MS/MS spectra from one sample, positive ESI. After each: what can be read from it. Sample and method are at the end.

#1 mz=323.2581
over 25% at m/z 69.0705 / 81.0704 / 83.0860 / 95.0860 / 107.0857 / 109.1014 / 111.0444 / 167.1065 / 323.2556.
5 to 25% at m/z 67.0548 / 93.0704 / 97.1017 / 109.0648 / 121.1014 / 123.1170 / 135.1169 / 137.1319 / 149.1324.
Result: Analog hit: FA 18:3 methyl ester | [M+H]+ | delta +30.0106 | +CH2O. Likely C20H34O3, observed as [M+H]+. The link is tentative. RT 10.9 min.
Peak formulas, by exact mass: m/z 323.2556 precursor; m/z 167.1065 C10H15O2+; m/z 149.1324 C11H17+; m/z 135.1169 C10H15+; m/z 123.1170 C9H15+; m/z 121.1014 C9H13+; m/z 109.1014 C8H13+; m/z 109.0648 C7H9O+; m/z 107.0857 C8H11+; m/z 97.1017 C7H13+; m/z 95.0860 C7H11+; m/z 93.0704 C7H9+; m/z 83.0860 C6H11+; m/z 81.0704 C6H9+; m/z 69.0705 C5H9+; m/z 67.0548 C5H7+

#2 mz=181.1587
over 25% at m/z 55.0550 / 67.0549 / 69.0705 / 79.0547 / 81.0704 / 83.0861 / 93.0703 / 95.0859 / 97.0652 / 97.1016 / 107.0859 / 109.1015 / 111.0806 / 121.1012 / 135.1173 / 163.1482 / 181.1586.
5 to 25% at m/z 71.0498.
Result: Ion formula C12H21O+; adduct and structure open. Estimated probability 1.00. RT 10.9 min.
Peak formulas, by exact mass: m/z 181.1586 precursor; m/z 163.1482 C12H19+ (H2O lost); m/z 135.1173 C10H15+ (C2H6O lost); m/z 121.1012 C9H13+ (C3H8O lost); m/z 111.0806 C7H11O+ (C5H10 lost); m/z 109.1015 C8H13+ (C4H8O lost); m/z 107.0859 C8H11+ (C4H10O lost); m/z 97.1016 C7H13+ (C5H8O lost); m/z 97.0652 C6H9O+ (C6H12 lost); m/z 95.0859 C7H11+ (C5H10O lost); m/z 93.0703 C7H9+ (C5H12O lost); m/z 83.0861 C6H11+ (C6H10O lost); m/z 81.0704 C6H9+; m/z 79.0547 C6H7+; m/z 71.0498 C4H7O+; m/z 69.0705 C5H9+; m/z 67.0549 C5H7+; m/z 55.0550 C4H7+

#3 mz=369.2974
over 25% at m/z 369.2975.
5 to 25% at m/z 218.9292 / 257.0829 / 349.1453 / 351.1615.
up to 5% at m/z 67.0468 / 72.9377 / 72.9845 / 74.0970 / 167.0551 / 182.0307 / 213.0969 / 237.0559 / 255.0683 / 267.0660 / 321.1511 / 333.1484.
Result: Unassigned. RT 10.9 min.

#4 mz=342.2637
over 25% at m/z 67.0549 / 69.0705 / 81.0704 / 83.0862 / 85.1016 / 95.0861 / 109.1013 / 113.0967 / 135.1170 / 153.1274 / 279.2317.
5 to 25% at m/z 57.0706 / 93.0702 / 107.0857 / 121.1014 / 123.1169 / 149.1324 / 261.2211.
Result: Ion formula C19H36NO4+; adduct and structure open. Estimated probability 0.99. RT 10.9 min.
Peak formulas, by exact mass: m/z 279.2317 C18H31O2+ (CH5NO2 lost); m/z 261.2211 C18H29O+ (CH7NO3 lost); m/z 153.1274 C10H17O+; m/z 149.1324 C11H17+; m/z 135.1170 C10H15+; m/z 123.1169 C9H15+; m/z 121.1014 C9H13+; m/z 113.0967 C7H13O+; m/z 109.1013 C8H13+; m/z 107.0857 C8H11+; m/z 95.0861 C7H11+; m/z 93.0702 C7H9+; m/z 85.1016 C6H13+; m/z 83.0862 C6H11+; m/z 81.0704 C6H9+; m/z 69.0705 C5H9+; m/z 67.0549 C5H7+; m/z 57.0706 C4H9+

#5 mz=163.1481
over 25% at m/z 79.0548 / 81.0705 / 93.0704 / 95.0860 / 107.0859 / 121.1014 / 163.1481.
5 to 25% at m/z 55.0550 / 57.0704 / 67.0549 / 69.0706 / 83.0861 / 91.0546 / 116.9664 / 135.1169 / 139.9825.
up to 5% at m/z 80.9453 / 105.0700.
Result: Ion formula C12H19+; adduct and structure open. Estimated probability 1.00. May be an in-source fragment of scan 2. RT 10.9 min.
Peak formulas, by exact mass: m/z 163.1481 precursor; m/z 135.1169 C10H15+ (C2H4 lost); m/z 121.1014 C9H13+ (C3H6 lost); m/z 107.0859 C8H11+ (C4H8 lost); m/z 105.0700 C8H9+ (C4H10 lost); m/z 95.0860 C7H11+ (C5H8 lost); m/z 93.0704 C7H9+ (C5H10 lost); m/z 91.0546 C7H7+ (C5H12 lost); m/z 83.0861 C6H11+ (C6H8 lost); m/z 81.0705 C6H9+ (C6H10 lost); m/z 79.0548 C6H7+ (C6H12 lost); m/z 69.0706 C5H9+ (C7H10 lost); m/z 67.0549 C5H7+ (C7H12 lost); m/z 57.0704 C4H9+; m/z 55.0550 C4H7+

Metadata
Organism: Leptolyngbya boryana PCC 6306
Mass spectrometer: Q Exactive HF
Study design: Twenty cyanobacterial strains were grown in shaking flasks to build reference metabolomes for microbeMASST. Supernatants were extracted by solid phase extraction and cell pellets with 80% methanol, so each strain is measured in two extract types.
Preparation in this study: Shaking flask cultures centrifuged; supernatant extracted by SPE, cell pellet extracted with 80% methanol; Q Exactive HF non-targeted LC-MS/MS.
Material: culture supernatant
Extract: solid phase extraction
Setting: shaking flask culture
Dataset: Non-targeted metabolomics with extracts of 20 cyanobacterial strains - contribution to microbeMASST
MassIVE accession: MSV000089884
